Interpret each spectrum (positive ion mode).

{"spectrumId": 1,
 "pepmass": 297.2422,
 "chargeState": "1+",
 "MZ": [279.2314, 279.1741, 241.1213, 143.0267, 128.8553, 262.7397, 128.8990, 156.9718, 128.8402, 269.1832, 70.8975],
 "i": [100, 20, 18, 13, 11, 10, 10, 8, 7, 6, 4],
 "annotation": ["C18H31O2+ (loss of H2O)", "", "", "", "", "", "", "", "", "", ""]}
Interpretation: C18H33O3+; most likely C18H32O3 as [M+H]+. No structure assigned. RT 9.2 min.

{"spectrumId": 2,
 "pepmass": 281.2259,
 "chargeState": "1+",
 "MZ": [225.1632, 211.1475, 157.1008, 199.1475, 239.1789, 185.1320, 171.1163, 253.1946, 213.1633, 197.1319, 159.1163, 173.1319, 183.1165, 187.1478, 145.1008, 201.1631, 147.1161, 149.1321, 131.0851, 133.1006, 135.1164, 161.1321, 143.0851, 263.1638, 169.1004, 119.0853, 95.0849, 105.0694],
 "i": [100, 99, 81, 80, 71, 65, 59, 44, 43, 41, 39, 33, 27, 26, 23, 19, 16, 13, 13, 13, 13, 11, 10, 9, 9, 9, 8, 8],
 "annotation": ["C17H21+ (loss of C4H8)", "C16H19+ (loss of C5H10)", "C12H13+ (loss of C9H16)", "C15H19+ (loss of C6H10)", "C18H23+ (loss of C3H6)", "C14H17+ (loss of C7H12)", "C13H15+ (loss of C8H14)", "C19H25+ (loss of C2H4)", "C16H21+ (loss of C5H8)", "C15H17+ (loss of C6H12)", "C12H15+ (loss of C9H14)", "C13H17+ (loss of C8H12)", "C14H15+ (loss of C7H14)", "C14H19+ (loss of C7H10)", "C11H13+ (loss of C10H16)", "C15H21+ (loss of C6H8)", "C11H15+ (loss of C10H14)", "C11H17+ (loss of C10H12)", "C10H11+ (loss of C11H18)", "C10H13+ (loss of C11H16)", "C10H15+ (loss of C11H14)", "C12H17+ (loss of C9H12)", "C11H11+ (loss of C10H18)", "", "C13H13+ (loss of C8H16)", "C9H11+ (loss of C12H18)", "C7H11+ (loss of C14H18)", "C8H9+ (loss of C13H20)"]}
Interpretation: The ion is C21H29+. RT 8.2 min.

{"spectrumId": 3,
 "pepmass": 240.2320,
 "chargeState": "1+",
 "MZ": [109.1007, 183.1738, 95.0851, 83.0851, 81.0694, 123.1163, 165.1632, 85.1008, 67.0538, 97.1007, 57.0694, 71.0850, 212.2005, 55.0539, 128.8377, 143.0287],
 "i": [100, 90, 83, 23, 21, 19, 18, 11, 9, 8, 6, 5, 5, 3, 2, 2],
 "annotation": ["C8H13+ (loss of C7H17NO)", "C12H23O+ (loss of C3H7N)", "C7H11+ (loss of C8H19NO)", "C6H11+ (loss of C9H19NO)", "C6H9+ (loss of C9H21NO)", "C9H15+ (loss of C6H15NO)", "C12H21+ (loss of C3H9NO)", "C6H13+ (loss of C9H17NO)", "C5H7+ (loss of C10H23NO)", "C7H13+ (loss of C8H17NO)", "C4H9+ (loss of C11H21NO)", "C5H11+ (loss of C10H19NO)", "C13H26NO+ (loss of C2H4)", "", "", ""]}
Interpretation: Best ion formula, uncertain: C15H30NO+. RT 9.1 min.

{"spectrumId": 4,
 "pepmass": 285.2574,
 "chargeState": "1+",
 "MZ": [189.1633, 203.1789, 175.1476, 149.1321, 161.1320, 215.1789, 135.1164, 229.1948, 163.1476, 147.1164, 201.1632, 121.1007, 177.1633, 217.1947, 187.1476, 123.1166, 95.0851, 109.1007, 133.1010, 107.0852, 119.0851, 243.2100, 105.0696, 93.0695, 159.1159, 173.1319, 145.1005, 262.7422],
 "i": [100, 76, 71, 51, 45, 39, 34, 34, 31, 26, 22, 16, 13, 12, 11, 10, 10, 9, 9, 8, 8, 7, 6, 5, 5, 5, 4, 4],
 "annotation": ["C14H21+ (loss of C7H12)", "C15H23+ (loss of C6H10)", "C13H19+ (loss of C8H14)", "C11H17+ (loss of C10H16)", "C12H17+ (loss of C9H16)", "C16H23+ (loss of C5H10)", "C10H15+ (loss of C11H18)", "C17H25+ (loss of C4H8)", "C12H19+ (loss of C9H14)", "C11H15+ (loss of C10H18)", "C15H21+ (loss of C6H12)", "C9H13+ (loss of C12H20)", "C13H21+ (loss of C8H12)", "C16H25+ (loss of C5H8)", "C14H19+ (loss of C7H14)", "C9H15+ (loss of C12H18)", "C7H11+ (loss of C14H22)", "C8H13+ (loss of C13H20)", "C10H13+ (loss of C11H20)", "C8H11+ (loss of C13H22)", "C9H11+ (loss of C12H22)", "C18H27+ (loss of C3H6)", "C8H9+ (loss of C13H24)", "C7H9+ (loss of C14H24)", "C12H15+ (loss of C9H18)", "C13H17+ (loss of C8H16)", "C11H13+ (loss of C10H20)", ""]}
Interpretation: The ion is C21H33+. RT 9.1 min.

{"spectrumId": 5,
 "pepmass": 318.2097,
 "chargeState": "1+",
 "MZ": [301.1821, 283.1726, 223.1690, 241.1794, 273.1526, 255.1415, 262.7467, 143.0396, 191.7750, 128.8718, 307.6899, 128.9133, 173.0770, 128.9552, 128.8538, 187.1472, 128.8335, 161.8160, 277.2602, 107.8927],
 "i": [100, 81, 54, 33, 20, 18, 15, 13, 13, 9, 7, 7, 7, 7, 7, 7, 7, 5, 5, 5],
 "annotation": ["C16H29O3S+ (loss of NH3)", "C16H27O2S+ (loss of H2O + NH3)", "C14H23O2+ (loss of C2H9NOS)", "C14H25O3+ (loss of C2H7NS)", "", "C14H23O2S+ (loss of C2H9NO)", "", "", "", "", "", "", "", "", "", "C14H19+ (loss of C2H13NO3S)", "", "", "", ""]}
Interpretation: The ion is C16H32NO3S+. RT 7.1 min.

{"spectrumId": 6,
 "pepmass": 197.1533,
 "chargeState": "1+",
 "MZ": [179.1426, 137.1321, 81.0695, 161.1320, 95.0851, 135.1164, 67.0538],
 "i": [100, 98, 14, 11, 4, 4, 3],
 "annotation": ["C12H19O+ (loss of H2O)", "C10H17+ (loss of C2H4O2)", "C6H9+ (loss of C6H12O2)", "C12H17+ (loss of 2 H2O)", "C7H11+ (loss of C5H10O2)", "", ""]}
Interpretation: The ion is C12H21O2+. RT 7.2 min.

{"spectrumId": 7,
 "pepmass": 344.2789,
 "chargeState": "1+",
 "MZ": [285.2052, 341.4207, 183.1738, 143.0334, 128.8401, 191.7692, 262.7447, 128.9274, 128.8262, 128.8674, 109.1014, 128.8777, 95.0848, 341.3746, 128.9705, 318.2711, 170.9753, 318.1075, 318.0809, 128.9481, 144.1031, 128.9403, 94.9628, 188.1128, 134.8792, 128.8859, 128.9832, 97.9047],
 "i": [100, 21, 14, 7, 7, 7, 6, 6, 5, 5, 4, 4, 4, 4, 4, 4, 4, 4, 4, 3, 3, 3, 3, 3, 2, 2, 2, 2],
 "annotation": ["C16H29O4+ (loss of C3H9N)", "", "C12H23O+ (loss of C7H15NO3)", "C6H7O4+", "", "", "", "", "", "", "C8H13+", "", "C7H11+", "", "", "", "", "", "", "", "", "", "", "", "", "", "", ""]}
Interpretation: The ion is C19H38NO4+. RT 9.3 min.

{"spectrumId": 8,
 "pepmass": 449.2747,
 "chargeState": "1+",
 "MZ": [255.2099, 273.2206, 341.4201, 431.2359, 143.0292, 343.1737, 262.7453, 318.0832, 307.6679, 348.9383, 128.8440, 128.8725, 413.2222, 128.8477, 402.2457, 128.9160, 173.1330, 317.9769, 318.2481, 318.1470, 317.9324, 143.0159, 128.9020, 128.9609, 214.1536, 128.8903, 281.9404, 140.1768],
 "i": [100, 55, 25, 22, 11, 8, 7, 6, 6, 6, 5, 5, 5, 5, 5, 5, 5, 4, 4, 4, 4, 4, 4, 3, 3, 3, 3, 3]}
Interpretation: Unknown. RT 9.1 min.

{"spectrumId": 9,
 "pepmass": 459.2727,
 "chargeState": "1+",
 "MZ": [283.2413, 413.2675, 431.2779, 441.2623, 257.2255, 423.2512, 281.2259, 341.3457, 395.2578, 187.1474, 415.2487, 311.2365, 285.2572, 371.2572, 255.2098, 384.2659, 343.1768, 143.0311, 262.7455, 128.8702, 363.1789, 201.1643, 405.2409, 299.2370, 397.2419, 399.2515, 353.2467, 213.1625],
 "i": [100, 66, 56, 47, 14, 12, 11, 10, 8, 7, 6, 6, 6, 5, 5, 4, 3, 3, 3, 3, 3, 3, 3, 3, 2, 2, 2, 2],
 "annotation": ["C21H31+ (loss of C6H8O6)", "C26H37O4+ (loss of CH2O2)", "C26H39O5+ (loss of CO)", "C27H37O5+ (loss of H2O)", "C19H29+", "C27H35O4+ (loss of 2 H2O)", "C21H29+ (loss of C6H10O6)", "", "C26H35O3+ (loss of CH2O2 + H2O)", "C14H19+", "", "C22H31O+ (loss of C5H8O5)", "C21H33+ (loss of C6H6O6)", "C24H35O3+ (loss of C3H4O3)", "C19H27+", "", "", "", "", "", "", "", "", "", "", "", "", ""]}
Interpretation: Best ion formula, uncertain: C27H39O6+. RT 8.5 min.

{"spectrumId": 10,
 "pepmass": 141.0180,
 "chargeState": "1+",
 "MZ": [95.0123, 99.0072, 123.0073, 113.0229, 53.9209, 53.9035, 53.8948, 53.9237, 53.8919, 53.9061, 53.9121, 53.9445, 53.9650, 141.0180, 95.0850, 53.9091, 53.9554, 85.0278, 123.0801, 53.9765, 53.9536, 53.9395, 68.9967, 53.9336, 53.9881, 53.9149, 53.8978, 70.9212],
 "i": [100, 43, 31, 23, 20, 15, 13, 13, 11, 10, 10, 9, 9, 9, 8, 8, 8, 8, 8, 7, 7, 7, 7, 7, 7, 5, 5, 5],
 "annotation": ["C5H3O2+ (loss of CH2O2)", "C4H3O3+ (loss of C2H2O)", "", "C5H5O3+ (loss of CO)", "", "", "", "", "", "", "", "", "", "C6H5O4+ (precursor)", "", "", "", "C4H5O2+ (loss of C2O2)", "", "", "", "", "C3HO2+ (loss of C3H4O2)", "", "", "", "", ""]}
Interpretation: The ion is C6H5O4+. RT 7.0 min.

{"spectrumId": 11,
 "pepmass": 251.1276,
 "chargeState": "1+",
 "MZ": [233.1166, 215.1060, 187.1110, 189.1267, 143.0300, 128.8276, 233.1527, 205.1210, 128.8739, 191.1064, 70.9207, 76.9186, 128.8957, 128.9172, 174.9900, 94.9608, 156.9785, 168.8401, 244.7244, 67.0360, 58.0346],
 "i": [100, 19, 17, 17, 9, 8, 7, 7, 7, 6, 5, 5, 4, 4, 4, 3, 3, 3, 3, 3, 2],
 "annotation": ["C14H17O3+ (loss of H2O)", "C14H15O2+ (loss of 2 H2O)", "C13H15O+ (loss of CH2O2 + H2O)", "C13H17O+ (loss of CH2O3)", "", "", "", "C13H17O2+ (loss of CH2O2)", "", "C12H15O2+ (loss of C2H4O2)", "", "", "", "", "", "", "", "", "", "", ""]}
Interpretation: The ion is C14H19O4+. This ion alone may not settle the call. RT 7.9 min.

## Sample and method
Organism: Homo sapiens
MS platform: LTQ Orbitrap
Sample metadata: material: urine; treatment: bilberry (Vaccinium myrtillus) supplement; method: positive ionization, DDA, LTQ Orbitrap; time: 0 min
Study: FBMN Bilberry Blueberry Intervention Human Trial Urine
